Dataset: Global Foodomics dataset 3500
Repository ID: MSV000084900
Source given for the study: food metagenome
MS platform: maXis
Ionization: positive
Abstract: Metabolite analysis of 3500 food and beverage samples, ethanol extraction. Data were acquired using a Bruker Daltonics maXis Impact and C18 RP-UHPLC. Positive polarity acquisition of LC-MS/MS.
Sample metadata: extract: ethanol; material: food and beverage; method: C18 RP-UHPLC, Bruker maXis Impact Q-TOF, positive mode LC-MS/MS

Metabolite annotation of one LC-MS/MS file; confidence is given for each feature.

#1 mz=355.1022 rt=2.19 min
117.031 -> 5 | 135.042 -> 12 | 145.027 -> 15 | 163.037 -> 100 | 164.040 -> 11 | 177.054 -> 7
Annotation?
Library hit: Chlorogenic Acid; C16H18O9; [M+H]+; O=C(C=Cc1ccc(O)c(O)c1)OC1CC(O)(C(=O)O)CC(O)C1O. Alternative with the same formula: Cryptochlorogenic acid (O=C(C=Cc1ccc(O)c(O)c1)OC1C(O)CC(O)(C(=O)O)CC1O).
Peaks:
m/z 117.031 C8H5O+
m/z 135.042 C8H7O2+
m/z 145.027 C9H5O2+
m/z 163.037 C9H7O3+ (loss of C7H12O6)

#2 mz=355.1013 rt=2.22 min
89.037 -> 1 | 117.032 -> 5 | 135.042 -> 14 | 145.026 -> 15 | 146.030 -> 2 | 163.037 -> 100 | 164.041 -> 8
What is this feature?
Chlorogenic Acid, C16H18O9, [M+H]+, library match (level 2). SMILES O=C(C=Cc1ccc(O)c(O)c1)OC1CC(O)(C(=O)O)CC(O)C1O Alternative with the same formula: Cryptochlorogenic acid (O=C(C=Cc1ccc(O)c(O)c1)OC1C(O)CC(O)(C(=O)O)CC1O).
Peaks:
m/z 89.037 C7H5+
m/z 117.032 C8H5O+
m/z 135.042 C8H7O2+
m/z 145.026 C9H5O2+
m/z 163.037 C9H7O3+ (loss of C7H12O6)

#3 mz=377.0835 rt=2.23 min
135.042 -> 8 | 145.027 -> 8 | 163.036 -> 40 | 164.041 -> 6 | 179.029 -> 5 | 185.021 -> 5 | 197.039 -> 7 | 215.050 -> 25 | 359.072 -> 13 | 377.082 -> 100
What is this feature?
Formula C16H18O9, ion [M+Na]+. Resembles Chlorogenic Acid (O=C(C=Cc1ccc(O)c(O)c1)OC1CC(O)(C(=O)O)CC(O)C1O) but not peak for peak; possibly an isomer.
Peaks:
m/z 135.042 C8H7O2+
m/z 145.027 C9H5O2+
m/z 179.029 C7H8NaO4+ (loss of C9H10O5)
m/z 197.039 C7H10NaO5+ (loss of C9H8O4)
m/z 215.050 C7H12NaO6+ (loss of C9H6O3)
m/z 377.082 precursor

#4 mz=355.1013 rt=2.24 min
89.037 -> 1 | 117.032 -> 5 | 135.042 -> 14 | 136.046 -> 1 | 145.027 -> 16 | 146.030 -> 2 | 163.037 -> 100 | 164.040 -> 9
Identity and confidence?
Chlorogenic Acid, C16H18O9, [M+H]+, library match (level 2). SMILES O=C(C=Cc1ccc(O)c(O)c1)OC1CC(O)(C(=O)O)CC(O)C1O Alternative with the same formula: Cryptochlorogenic acid (O=C(C=Cc1ccc(O)c(O)c1)OC1C(O)CC(O)(C(=O)O)CC1O).
Peaks:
m/z 89.037 C7H5+
m/z 117.032 C8H5O+
m/z 135.042 C8H7O2+
m/z 145.027 C9H5O2+
m/z 163.037 C9H7O3+ (loss of C7H12O6)

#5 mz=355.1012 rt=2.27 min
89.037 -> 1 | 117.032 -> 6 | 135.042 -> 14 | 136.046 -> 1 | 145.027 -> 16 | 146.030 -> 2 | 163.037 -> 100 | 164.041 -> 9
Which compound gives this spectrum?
C16H18O9, seen as [M+H]+. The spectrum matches Chlorogenic Acid, C1(OC(=O)C=Cc2ccc(O)c(O)c2)CC(O)(C(=O)O)CC(O)C1O (MSI level 2). Alternative with the same formula: Cryptochlorogenic acid (O=C(C=Cc1ccc(O)c(O)c1)OC1C(O)CC(O)(C(=O)O)CC1O).
Peaks:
m/z 89.037 C7H5+
m/z 117.032 C8H5O+
m/z 135.042 C8H7O2+
m/z 145.027 C9H5O2+
m/z 163.037 C9H7O3+ (loss of C7H12O6)

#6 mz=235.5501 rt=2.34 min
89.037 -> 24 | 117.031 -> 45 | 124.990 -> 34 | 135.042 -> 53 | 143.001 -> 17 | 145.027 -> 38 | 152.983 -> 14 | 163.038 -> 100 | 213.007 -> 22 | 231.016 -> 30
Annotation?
Unassigned.

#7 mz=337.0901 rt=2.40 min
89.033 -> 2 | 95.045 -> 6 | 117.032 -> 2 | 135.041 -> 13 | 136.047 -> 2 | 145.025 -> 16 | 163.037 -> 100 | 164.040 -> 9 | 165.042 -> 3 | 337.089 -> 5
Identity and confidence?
Likely formula C16H16O8 ([M+H]+, ion C16H17O8+). Likely class: Cinnamic acids and derivatives. Estimated probability 0.81.
Candidates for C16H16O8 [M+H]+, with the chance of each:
Dactylifric acid, O=C(C=Cc1ccc(O)c(O)c1)OC1C=C(C(=O)O)CC(O)C1O (0.14)
3-Caffeoylquinic acid lactone, O=C(C=Cc1ccc(O)c(O)c1)OC1CC2(O)CC(OC2=O)C1O (0.09)
4-o-caffeoylshikimic acid, O=C(C=Cc1ccc(O)c(O)c1)OC1C(O)C=C(C(=O)O)CC1O (0.07)
O=C(C=Cc1ccc(O)c(O)c1)OC12CC(O)C(O)C(C1)OC2=O (0.05)
none of these (0.65)
Peaks:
m/z 135.041 C8H7O2+
m/z 163.037 C9H7O3+ (loss of C7H10O5)
m/z 337.089 precursor

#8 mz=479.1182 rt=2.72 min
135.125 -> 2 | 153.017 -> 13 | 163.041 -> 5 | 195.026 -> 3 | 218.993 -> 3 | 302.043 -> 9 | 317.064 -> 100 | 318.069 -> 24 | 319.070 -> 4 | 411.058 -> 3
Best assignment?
The ion is C22H23O12+. Likely class: Flavonoids. Estimated probability 1.00.
Peaks:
m/z 153.017 C7H5O4+
m/z 317.064 C16H13O7+ (loss of C6H10O5)

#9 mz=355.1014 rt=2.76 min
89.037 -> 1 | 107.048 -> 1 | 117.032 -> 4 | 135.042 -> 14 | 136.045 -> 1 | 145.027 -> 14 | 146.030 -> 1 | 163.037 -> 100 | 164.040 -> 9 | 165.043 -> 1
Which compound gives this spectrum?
[M+H]+ of Chlorogenic Acid (C16H18O9); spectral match. O=C(C=Cc1ccc(O)c(O)c1)OC1CC(O)(C(=O)O)CC(O)C1O Could also be Cryptochlorogenic acid (O=C(C=Cc1ccc(O)c(O)c1)OC1C(O)CC(O)(C(=O)O)CC1O).
Peaks:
m/z 89.037 C7H5+
m/z 117.032 C8H5O+
m/z 135.042 C8H7O2+
m/z 145.027 C9H5O2+
m/z 163.037 C9H7O3+ (loss of C7H12O6)

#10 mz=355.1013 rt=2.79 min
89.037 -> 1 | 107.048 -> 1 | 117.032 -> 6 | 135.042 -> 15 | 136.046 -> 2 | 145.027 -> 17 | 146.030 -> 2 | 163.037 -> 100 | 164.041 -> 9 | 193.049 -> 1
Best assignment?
[M+H]+, C16H18O9, O=C(C=Cc1ccc(O)c(O)c1)OC1CC(O)(C(=O)O)CC(O)C1O, Chlorogenic Acid [level 2] The spectrum does not separate it from Cryptochlorogenic acid (O=C(C=Cc1ccc(O)c(O)c1)OC1C(O)CC(O)(C(=O)O)CC1O).
Peaks:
m/z 89.037 C7H5+
m/z 107.048 C7H7O+
m/z 117.032 C8H5O+
m/z 135.042 C8H7O2+
m/z 145.027 C9H5O2+
m/z 163.037 C9H7O3+ (loss of C7H12O6)

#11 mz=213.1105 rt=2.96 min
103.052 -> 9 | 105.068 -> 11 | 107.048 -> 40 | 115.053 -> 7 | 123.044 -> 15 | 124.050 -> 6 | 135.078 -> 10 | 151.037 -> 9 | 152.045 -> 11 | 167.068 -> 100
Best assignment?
Likely formula C11H16O4 ([M+H]+, ion C11H17O4+). Estimated probability 0.99.
Peaks:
m/z 103.052 C8H7+ (loss of C3H10O4)
m/z 105.068 C8H9+ (loss of C3H8O4)
m/z 107.048 C7H7O+ (loss of C4H10O3)
m/z 115.053 C9H7+ (loss of C2H10O4)
m/z 135.078 C9H11O+ (loss of C2H6O3)
m/z 151.037 C8H7O3+ (loss of C3H10O)
m/z 167.068 C9H11O3+ (loss of C2H6O)

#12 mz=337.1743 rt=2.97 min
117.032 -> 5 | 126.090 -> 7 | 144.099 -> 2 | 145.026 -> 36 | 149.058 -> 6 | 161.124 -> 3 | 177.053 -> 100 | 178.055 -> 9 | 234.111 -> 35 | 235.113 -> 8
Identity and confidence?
Likely formula C17H24N2O5 ([M+H]+, ion C17H25N2O5+). Estimated probability 0.98.
Candidates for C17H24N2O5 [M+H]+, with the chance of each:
COc1cc(C=CC(=O)NCCCNCCCC(=O)O)ccc1O (in silico) (0.21)
none of these (0.79)
Peaks:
m/z 117.032 C8H5O+
m/z 126.090 C7H12NO+
m/z 145.026 C9H5O2+ (loss of C8H20N2O3)
m/z 149.058 C9H9O2+ (loss of C8H16N2O3)
m/z 177.053 C10H9O3+ (loss of C7H16N2O2)
m/z 234.111 C13H16NO3+ (loss of C4H9NO2)

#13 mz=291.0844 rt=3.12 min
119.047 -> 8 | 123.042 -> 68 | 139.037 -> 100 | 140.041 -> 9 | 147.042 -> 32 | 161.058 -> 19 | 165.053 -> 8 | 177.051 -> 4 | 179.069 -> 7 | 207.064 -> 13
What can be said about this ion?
Putatively epicatechin (C15H14O6, [M+H]+): c12c(O)cc(O)cc1OC(c1ccc(O)c(O)c1)C(O)C2 Could also be 3`,4,4`,5,7-Pentahydroxyflavan (Oc1cc(O)c2c(c1)OC(c1ccc(O)c(O)c1)CC2O).
Peaks:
m/z 119.047 C8H7O+ (loss of C7H8O5)
m/z 139.037 C7H7O3+ (loss of C8H8O3)
m/z 147.042 C9H7O2+ (loss of C6H8O4)
m/z 161.058 C10H9O2+ (loss of C5H6O4)
m/z 165.053 C9H9O3+ (loss of C6H6O3)
m/z 179.069 C10H11O3+ (loss of C5H4O3)
m/z 207.064 C11H11O4+ (loss of C4H4O2)

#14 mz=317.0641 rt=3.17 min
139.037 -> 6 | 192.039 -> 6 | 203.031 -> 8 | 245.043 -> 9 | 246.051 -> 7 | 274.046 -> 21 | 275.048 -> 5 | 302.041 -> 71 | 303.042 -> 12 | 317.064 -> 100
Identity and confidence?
The ion is C16H13O7+. Likely class: Flavonoids. Estimated probability 1.00.
Peaks:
m/z 139.037 C7H7O3+ (loss of C9H6O4)
m/z 203.031 C11H7O4+ (loss of C5H6O3)
m/z 245.043 C13H9O5+ (loss of C3H4O2)
m/z 317.064 precursor

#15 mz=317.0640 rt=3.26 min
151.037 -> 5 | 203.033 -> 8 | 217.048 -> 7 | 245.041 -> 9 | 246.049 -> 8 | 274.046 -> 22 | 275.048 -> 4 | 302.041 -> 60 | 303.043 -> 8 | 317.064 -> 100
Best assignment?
The ion is C16H13O7+. Estimated probability 1.00.
Peaks:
m/z 151.037 C8H7O3+ (loss of C8H6O4)
m/z 203.033 C11H7O4+ (loss of C5H6O3)
m/z 217.048 C12H9O4+ (loss of C4H4O3)
m/z 245.041 C13H9O5+ (loss of C3H4O2)
m/z 317.064 precursor

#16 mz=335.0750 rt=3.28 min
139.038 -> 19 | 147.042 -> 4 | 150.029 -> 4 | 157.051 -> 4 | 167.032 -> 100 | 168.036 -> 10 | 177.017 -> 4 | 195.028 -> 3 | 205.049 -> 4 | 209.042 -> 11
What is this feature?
Likely formula C16H14O8 ([M+H]+, ion C16H15O8+). Estimated probability 0.90.
Candidates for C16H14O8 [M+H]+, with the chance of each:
Cc1c(O)cc2c(c1O)C(=O)C(O)C(c1cc(O)c(O)c(O)c1)O2 (0.10)
none of these (0.90)
Peaks:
m/z 139.038 C7H7O3+ (loss of C9H8O5)
m/z 167.032 C8H7O4+ (loss of C8H8O4)
m/z 209.042 C10H9O5+ (loss of C6H6O3)

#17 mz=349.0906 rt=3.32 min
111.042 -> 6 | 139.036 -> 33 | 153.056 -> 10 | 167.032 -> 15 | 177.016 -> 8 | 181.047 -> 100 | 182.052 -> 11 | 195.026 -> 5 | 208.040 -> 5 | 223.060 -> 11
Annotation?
Likely formula C17H16O8 ([M+H]+, ion C17H17O8+). Estimated probability 0.99.
Candidates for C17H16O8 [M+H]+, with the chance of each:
2-(4-hydroxy-3,5-dimethoxyphenyl)chromene-2,3,5,7-tetrol, COc1cc(C2(O)Oc3cc(O)cc(O)c3C=C2O)cc(OC)c1O (0.10)
COc1cc(OC)c2c(c1)OC(c1cc(O)c(O)c(O)c1)C(O)C2=O (0.03)
none of these (0.87)
Peaks:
m/z 111.042 C6H7O2+
m/z 139.036 C7H7O3+
m/z 167.032 C8H7O4+ (loss of C9H10O4)
m/z 177.016 C9H5O4+ (loss of C8H12O4)
m/z 181.047 C9H9O4+ (loss of C8H8O4)
m/z 195.026 C9H7O5+ (loss of C8H10O3)

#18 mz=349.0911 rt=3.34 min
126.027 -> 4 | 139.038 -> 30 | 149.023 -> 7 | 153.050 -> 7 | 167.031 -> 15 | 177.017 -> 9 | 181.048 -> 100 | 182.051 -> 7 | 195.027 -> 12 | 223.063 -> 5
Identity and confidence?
Likely formula C17H16O8 ([M+H]+, ion C17H17O8+). Estimated probability 0.99.
Candidates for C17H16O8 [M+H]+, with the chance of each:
2-(4-hydroxy-3,5-dimethoxyphenyl)chromene-2,3,5,7-tetrol, COc1cc(C2(O)Oc3cc(O)cc(O)c3C=C2O)cc(OC)c1O (0.10)
COc1cc(OC)c2c(c1)OC(c1cc(O)c(O)c(O)c1)C(O)C2=O (0.03)
none of these (0.87)
Peaks:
m/z 139.038 C7H7O3+
m/z 167.031 C8H7O4+ (loss of C9H10O4)
m/z 177.017 C9H5O4+ (loss of C8H12O4)
m/z 181.048 C9H9O4+ (loss of C8H8O4)
m/z 195.027 C9H7O5+ (loss of C8H10O3)

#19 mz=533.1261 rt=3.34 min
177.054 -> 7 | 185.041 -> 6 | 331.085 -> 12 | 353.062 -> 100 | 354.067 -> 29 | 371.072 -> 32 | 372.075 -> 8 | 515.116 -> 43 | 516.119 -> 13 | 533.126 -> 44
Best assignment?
Likely formula C23H26O13 ([M+Na]+, ion C23H26NaO13+). Estimated probability 0.98.
Peaks:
m/z 177.054 C10H9O3+
m/z 331.085 C10H19O12+
m/z 353.062 C17H14NaO7+ (loss of C6H12O6)
m/z 533.126 precursor

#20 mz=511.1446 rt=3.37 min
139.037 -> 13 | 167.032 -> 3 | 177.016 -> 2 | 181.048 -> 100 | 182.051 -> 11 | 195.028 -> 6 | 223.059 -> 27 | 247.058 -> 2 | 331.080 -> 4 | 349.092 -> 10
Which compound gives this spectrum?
Likely formula C23H26O13 ([M+H]+, ion C23H27O13+). Estimated probability 0.99.
Candidates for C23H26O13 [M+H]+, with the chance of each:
COc1cc(C(=O)C(=Cc2c(O)cc(O)cc2O)OC2OC(CO)C(O)C(O)C2O)cc(OC)c1O (0.10)
none of these (0.90)
Peaks:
m/z 139.037 C7H7O3+
m/z 181.048 C9H9O4+
m/z 195.028 C9H7O5+
m/z 223.059 C11H11O5+

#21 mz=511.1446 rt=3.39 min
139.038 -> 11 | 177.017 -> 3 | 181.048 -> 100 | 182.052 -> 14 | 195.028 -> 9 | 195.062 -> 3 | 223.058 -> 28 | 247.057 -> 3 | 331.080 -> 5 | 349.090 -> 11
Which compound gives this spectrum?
Likely formula C23H26O13 ([M+H]+, ion C23H27O13+). Estimated probability 0.99.
Candidates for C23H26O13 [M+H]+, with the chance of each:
COc1cc(C(=O)C(=Cc2c(O)cc(O)cc2O)OC2OC(CO)C(O)C(O)C2O)cc(OC)c1O (0.10)
none of these (0.90)
Peaks:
m/z 139.038 C7H7O3+
m/z 181.048 C9H9O4+
m/z 195.028 C9H7O5+
m/z 223.058 C11H11O5+
m/z 331.080 C17H15O7+ (loss of C6H12O6)
m/z 349.090 C17H17O8+ (loss of C6H10O5)

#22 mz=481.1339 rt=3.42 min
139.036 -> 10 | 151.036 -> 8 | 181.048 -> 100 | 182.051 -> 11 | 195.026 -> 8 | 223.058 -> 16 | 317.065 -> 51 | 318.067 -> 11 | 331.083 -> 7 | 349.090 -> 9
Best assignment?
Likely formula C22H24O12 ([M+H]+, ion C22H25O12+). Estimated probability 0.97.
Peaks:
m/z 139.036 C7H7O3+
m/z 151.036 C8H7O3+
m/z 181.048 C9H9O4+
m/z 195.026 C9H7O5+
m/z 223.058 C11H11O5+
m/z 331.083 C10H19O12+ (loss of C12H6)
m/z 349.090 C17H17O8+ (loss of C5H8O4)

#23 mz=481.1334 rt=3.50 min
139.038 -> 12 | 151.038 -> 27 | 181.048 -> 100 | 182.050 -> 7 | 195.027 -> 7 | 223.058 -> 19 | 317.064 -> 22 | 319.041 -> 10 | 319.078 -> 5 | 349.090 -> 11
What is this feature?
Likely formula C22H24O12 ([M+H]+, ion C22H25O12+). Estimated probability 0.97.
Peaks:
m/z 139.038 C7H7O3+
m/z 151.038 C8H7O3+
m/z 181.048 C9H9O4+
m/z 195.027 C9H7O5+
m/z 223.058 C11H11O5+
m/z 317.064 C16H13O7+ (loss of C6H12O5)
m/z 319.041 C15H11O8+ (loss of C7H14O4)
m/z 319.078 C16H15O7+ (loss of C6H10O5)
m/z 349.090 C17H17O8+ (loss of C5H8O4)

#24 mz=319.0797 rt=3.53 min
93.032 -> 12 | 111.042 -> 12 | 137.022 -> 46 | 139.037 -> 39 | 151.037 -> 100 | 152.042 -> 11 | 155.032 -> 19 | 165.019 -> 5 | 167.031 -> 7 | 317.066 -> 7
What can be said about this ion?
Likely formula C16H14O7 ([M+H]+, ion C16H15O7+). Estimated probability 0.97.
Peaks:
m/z 93.032 C6H5O+
m/z 111.042 C6H7O2+
m/z 137.022 C7H5O3+ (loss of C9H10O4)
m/z 139.037 C7H7O3+ (loss of C9H8O4)
m/z 151.037 C8H7O3+ (loss of C8H8O4)
m/z 155.032 C7H7O4+ (loss of C9H8O3)
m/z 167.031 C8H7O4+ (loss of C8H8O3)

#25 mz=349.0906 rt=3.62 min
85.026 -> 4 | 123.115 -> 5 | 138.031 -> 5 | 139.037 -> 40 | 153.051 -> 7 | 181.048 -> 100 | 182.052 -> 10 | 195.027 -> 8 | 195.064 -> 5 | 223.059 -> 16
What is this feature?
Likely formula C17H16O8 ([M+H]+, ion C17H17O8+). Estimated probability 0.97.
Candidates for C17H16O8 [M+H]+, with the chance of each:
2-(4-hydroxy-3,5-dimethoxyphenyl)chromene-2,3,5,7-tetrol, COc1cc(C2(O)Oc3cc(O)cc(O)c3C=C2O)cc(OC)c1O (0.10)
COc1cc(OC)c2c(c1)OC(c1cc(O)c(O)c(O)c1)C(O)C2=O (0.03)
none of these (0.87)
Peaks:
m/z 139.037 C7H7O3+
m/z 181.048 C9H9O4+ (loss of C8H8O4)
m/z 195.027 C9H7O5+ (loss of C8H10O3)
m/z 195.064 C10H11O4+ (loss of C7H6O4)
m/z 223.059 C11H11O5+ (loss of C6H6O3)

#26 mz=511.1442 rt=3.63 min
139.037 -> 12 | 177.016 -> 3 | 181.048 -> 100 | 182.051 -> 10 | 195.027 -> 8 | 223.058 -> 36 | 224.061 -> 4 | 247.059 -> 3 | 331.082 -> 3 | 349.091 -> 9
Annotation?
Likely formula C23H26O13 ([M+H]+, ion C23H27O13+). Estimated probability 0.99.
Candidates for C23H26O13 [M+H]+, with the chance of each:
COc1cc(C(=O)C(=Cc2c(O)cc(O)cc2O)OC2OC(CO)C(O)C(O)C2O)cc(OC)c1O (0.10)
none of these (0.90)
Peaks:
m/z 139.037 C7H7O3+
m/z 181.048 C9H9O4+
m/z 195.027 C9H7O5+
m/z 223.058 C11H11O5+
m/z 349.091 C17H17O8+ (loss of C6H10O5)

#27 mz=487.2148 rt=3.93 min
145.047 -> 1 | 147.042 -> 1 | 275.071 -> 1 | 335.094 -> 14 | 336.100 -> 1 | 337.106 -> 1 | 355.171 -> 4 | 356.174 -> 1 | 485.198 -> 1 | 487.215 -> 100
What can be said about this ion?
Likely formula C21H36O11 ([M+Na]+, ion C21H36NaO11+). Estimated probability 0.96.
Peaks:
m/z 147.042 C9H7O2+
m/z 487.215 precursor

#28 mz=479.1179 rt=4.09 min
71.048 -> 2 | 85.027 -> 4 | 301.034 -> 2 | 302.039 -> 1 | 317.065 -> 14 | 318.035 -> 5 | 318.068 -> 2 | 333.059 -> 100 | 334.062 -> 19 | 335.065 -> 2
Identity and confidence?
The ion is C22H23O12+. Likely class: Flavonoids. Estimated probability 1.00.
Peaks:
m/z 85.027 C4H5O2+
m/z 317.065 C16H13O7+ (loss of C6H10O5)
m/z 333.059 C16H13O8+ (loss of C6H10O4)

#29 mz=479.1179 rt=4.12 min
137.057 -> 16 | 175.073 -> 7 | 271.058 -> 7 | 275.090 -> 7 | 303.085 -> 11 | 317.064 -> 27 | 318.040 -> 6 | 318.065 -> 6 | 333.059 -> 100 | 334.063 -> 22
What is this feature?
The ion is C22H23O12+. Estimated probability 0.99.
Peaks:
m/z 175.073 C11H11O2+
m/z 271.058 C15H11O5+
m/z 275.090 C15H15O5+
m/z 303.085 C16H15O6+ (loss of C6H8O6)
m/z 317.064 C16H13O7+ (loss of C6H10O5)
m/z 333.059 C16H13O8+ (loss of C6H10O4)

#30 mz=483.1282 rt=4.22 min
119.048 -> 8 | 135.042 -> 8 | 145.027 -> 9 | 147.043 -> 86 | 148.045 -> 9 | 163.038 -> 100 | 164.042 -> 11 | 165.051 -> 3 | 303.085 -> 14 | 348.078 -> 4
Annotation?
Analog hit: 4-Caffeoyl-5-feruloylquinic acid | COc1cc(C=CC(=O)OC2CC(O)(C(=O)O)CC(O)C2OC(=O)C=Cc2ccc(O)c(O)c2)ccc1O | [M+H-H2O]+ | delta -30.0106 | -CH2O. That gives C25H23O10+. Treat the relationship as a lead only.
Peaks:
m/z 135.042 C8H7O2+
m/z 145.027 C9H5O2+
m/z 147.043 C9H7O2+
m/z 163.038 C9H7O3+
m/z 303.085 C16H15O6+ (loss of C9H8O4)
